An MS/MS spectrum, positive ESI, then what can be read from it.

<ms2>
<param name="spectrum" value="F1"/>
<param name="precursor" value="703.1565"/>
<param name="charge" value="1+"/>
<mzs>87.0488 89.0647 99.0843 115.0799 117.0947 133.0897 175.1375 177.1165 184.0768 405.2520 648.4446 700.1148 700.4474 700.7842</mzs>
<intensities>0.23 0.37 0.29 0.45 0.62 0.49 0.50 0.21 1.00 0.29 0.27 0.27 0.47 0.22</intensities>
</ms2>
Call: Precursor ion composition C29H33ClFN2O15+; no structure assigned. Retention time: 9.4 min.
Peak formulas, by exact mass: 177.1165 C8H18ClN2+

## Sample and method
Organism: Mus musculus
Instrument: impact
Latitude and longitude as deposited: 32.84 N, 117.26 W
Health: healthy
Material: feces
Time: day 17 post-infection
Method: LC-MS C18 positive ESI, maXis Impact
Treatment: uninfected control
Extract: 50% methanol
Infection phase: post
